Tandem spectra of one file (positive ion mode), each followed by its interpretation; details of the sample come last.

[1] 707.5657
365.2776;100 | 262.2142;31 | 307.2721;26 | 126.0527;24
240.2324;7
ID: Composition C38H76N4NaO6+; not identified further. Class: Carboxylic acids and derivatives. RT = 18.9 min.
Peak assignments: m/z 240.2324 C15H30NO+ | m/z 126.0527 C4H9NNaO2+

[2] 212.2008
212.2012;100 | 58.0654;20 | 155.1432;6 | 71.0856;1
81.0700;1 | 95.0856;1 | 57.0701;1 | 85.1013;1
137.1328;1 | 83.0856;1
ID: Composition C13H26NO+; not identified further. RT = 17.6 min.
Peak assignments: m/z 212.2012 precursor | m/z 155.1432 C10H19O+ | m/z 81.0700 C6H9+ | m/z 71.0856 C5H11+ | m/z 58.0654 C3H8N+

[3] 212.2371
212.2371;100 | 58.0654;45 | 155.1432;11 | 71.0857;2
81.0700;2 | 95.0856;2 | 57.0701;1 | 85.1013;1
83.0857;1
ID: Composition C14H30N+; not identified further. RT = 17.6 min.
Peak assignments: m/z 212.2371 precursor | m/z 81.0700 C6H9+ | m/z 71.0857 C5H11+ | m/z 58.0654 C3H8N+

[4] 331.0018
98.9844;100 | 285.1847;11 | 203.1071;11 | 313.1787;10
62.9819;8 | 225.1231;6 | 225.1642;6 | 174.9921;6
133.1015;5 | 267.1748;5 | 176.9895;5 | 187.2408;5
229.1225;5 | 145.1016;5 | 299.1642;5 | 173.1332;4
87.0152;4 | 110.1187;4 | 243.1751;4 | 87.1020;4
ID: Not annotated. RT = 17.4 min

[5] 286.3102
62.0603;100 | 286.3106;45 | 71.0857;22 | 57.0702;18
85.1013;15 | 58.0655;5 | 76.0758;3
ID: Likely formula C18H39NO ([M+H]+, ion C18H40NO+). RT = 18.6 min.
Peak assignments: m/z 286.3106 precursor | m/z 85.1013 C6H13+ | m/z 71.0857 C5H11+ | m/z 62.0603 C2H8NO+ | m/z 58.0655 C3H8N+ | m/z 57.0702 C4H9+
Chance of each structure for C18H39NO [M+H]+: 2-(hexadecan-2-ylamino)ethanol, CCCCCCCCCCCCCCC(C)NCCO, p=0.10 | none of these, p=0.90

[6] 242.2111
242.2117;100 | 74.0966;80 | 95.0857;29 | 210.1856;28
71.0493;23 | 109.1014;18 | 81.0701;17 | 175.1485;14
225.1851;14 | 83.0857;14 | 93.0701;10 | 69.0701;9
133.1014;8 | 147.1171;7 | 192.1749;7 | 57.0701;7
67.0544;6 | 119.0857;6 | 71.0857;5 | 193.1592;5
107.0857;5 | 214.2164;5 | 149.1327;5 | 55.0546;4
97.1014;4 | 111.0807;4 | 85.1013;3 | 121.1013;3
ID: Likely formula C14H27NO2 ([M+H]+, ion C14H28NO2+). RT = 17.0 min.
Peak assignments: m/z 242.2117 precursor | m/z 225.1851 C14H25O2+ | m/z 214.2164 C13H28NO+ | m/z 210.1856 C13H24NO+ | m/z 193.1592 C13H21O+ | m/z 192.1749 C13H22N+ | m/z 175.1485 C13H19+ | m/z 149.1327 C11H17+ | m/z 147.1171 C11H15+ | m/z 133.1014 C10H13+ | m/z 121.1013 C9H13+ | m/z 119.0857 C9H11+ | m/z 111.0807 C7H11O+ | m/z 109.1014 C8H13+ | m/z 107.0857 C8H11+ | m/z 97.1014 C7H13+ | m/z 95.0857 C7H11+ | m/z 93.0701 C7H9+ | m/z 85.1013 C6H13+ | m/z 83.0857 C6H11+ | m/z 81.0701 C6H9+ | m/z 74.0966 C4H12N+ | m/z 71.0857 C5H11+ | m/z 71.0493 C4H7O+ | m/z 69.0701 C5H9+ | m/z 67.0544 C5H7+ | m/z 57.0701 C4H9+ | m/z 55.0546 C4H7+
Chance of each structure for C14H27NO2 [M+H]+: methyl (Z)-13-aminotridec-8-enoate, COC(=O)CCCCCCC=CCCCCN, p=0.41 | none of these, p=0.59

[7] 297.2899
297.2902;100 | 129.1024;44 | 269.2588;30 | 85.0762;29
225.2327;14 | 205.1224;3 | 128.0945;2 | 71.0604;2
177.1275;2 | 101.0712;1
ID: Composition C18H37N2O+; not identified further. RT = 17.4 min.
Peak assignments: m/z 297.2902 precursor | m/z 269.2588 C16H33N2O+ | m/z 225.2327 C14H29N2+ | m/z 129.1024 C6H13N2O+ | m/z 85.0762 C4H9N2+

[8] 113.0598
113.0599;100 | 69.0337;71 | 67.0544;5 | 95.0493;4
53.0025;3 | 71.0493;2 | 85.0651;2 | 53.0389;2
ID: Composition C6H9O2+; not identified further. RT = 16.5 min.
Peak assignments: m/z 113.0599 precursor | m/z 95.0493 C6H7O+ | m/z 69.0337 C4H5O+ | m/z 67.0544 C5H7+

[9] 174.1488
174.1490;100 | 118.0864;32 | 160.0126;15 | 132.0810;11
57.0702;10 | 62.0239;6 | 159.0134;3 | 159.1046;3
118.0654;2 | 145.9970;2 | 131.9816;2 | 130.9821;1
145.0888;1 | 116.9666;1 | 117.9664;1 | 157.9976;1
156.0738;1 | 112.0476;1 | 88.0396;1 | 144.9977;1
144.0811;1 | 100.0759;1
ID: Likely formula C9H19NO2 ([M+H]+, ion C9H20NO2+). RT = 16.3 min.
Peak assignments: m/z 174.1490 precursor | m/z 118.0864 C5H12NO2+ | m/z 62.0239 CH4NO2+ | m/z 57.0702 C4H9+

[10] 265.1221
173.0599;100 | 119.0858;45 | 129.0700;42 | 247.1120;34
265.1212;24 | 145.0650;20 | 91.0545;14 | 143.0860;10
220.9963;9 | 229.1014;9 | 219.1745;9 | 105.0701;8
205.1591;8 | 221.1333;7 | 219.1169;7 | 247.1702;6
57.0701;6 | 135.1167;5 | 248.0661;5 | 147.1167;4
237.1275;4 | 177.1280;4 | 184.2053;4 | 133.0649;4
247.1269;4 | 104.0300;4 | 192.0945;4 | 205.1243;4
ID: Composition C18H17O2+; not identified further. RT = 18.1 min.
Peak assignments: m/z 265.1212 precursor | m/z 247.1120 C18H15O+ | m/z 237.1275 C17H17O+ | m/z 229.1014 C18H13+ | m/z 221.1333 C17H17+ | m/z 219.1169 C17H15+ | m/z 173.0599 C11H9O2+ | m/z 145.0650 C10H9O+ | m/z 143.0860 C11H11+ | m/z 133.0649 C9H9O+ | m/z 129.0700 C10H9+ | m/z 119.0858 C9H11+ | m/z 105.0701 C8H9+ | m/z 91.0545 C7H7+ | m/z 57.0701 C4H9+

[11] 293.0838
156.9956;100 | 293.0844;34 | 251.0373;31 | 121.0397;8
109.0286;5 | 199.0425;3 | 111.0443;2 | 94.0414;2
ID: [M+H]+ of C15H16O4S: 4-((4-Isopropoxyphenyl)sulfonyl)phenol, CC(C)Oc1ccc(S(=O)(=O)c2ccc(O)cc2)cc1. Class: Benzene and substituted derivatives. RT = 16.6 min.
Peak assignments: m/z 293.0844 precursor | m/z 251.0373 C12H11O4S+ | m/z 156.9956 C6H5O3S+ from *S(=O)(=O)c1ccc(O)cc1 | m/z 109.0286 C6H5O2+
Chance of each structure for C15H16O4S [M+H]+: 4-((4-Isopropoxyphenyl)sulfonyl)phenol, CC(C)Oc1ccc(S(=O)(=O)c2ccc(O)cc2)cc1, p=0.91 | none of these, p=0.09

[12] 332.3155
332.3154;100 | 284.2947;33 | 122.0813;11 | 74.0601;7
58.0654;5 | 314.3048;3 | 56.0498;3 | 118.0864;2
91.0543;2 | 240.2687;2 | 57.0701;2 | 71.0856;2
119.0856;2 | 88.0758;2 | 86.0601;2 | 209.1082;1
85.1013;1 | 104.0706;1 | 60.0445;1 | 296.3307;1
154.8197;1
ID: Composition C19H42NO3+; not identified further. Class: Organonitrogen compounds. RT = 18.6 min.
Peak assignments: m/z 332.3154 precursor | m/z 314.3048 C19H40NO2+ | m/z 284.2947 C18H38NO+ | m/z 240.2687 C16H34N+ | m/z 122.0813 C4H12NO3+ | m/z 119.0856 C9H11+ | m/z 118.0864 C5H12NO2+ | m/z 91.0543 C7H7+ | m/z 88.0758 C4H10NO+ | m/z 86.0601 C4H8NO+ | m/z 74.0601 C3H8NO+ | m/z 71.0856 C5H11+ | m/z 58.0654 C3H8N+ | m/z 57.0701 C4H9+ | m/z 56.0498 C3H6N+
Chance of each structure for C19H42NO3 [M]+: CCCCCCCCCCCCCCC[N+](O)(CCO)CCO (in silico), p=0.14 | none of these, p=0.86

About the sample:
MS platform: Q Exactive HF
Material: river surface water
Method: LC-HRMS Q Exactive HF, positive mode
Extract: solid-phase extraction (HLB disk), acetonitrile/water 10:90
Setting: river, Luxembourg monitoring
Dataset: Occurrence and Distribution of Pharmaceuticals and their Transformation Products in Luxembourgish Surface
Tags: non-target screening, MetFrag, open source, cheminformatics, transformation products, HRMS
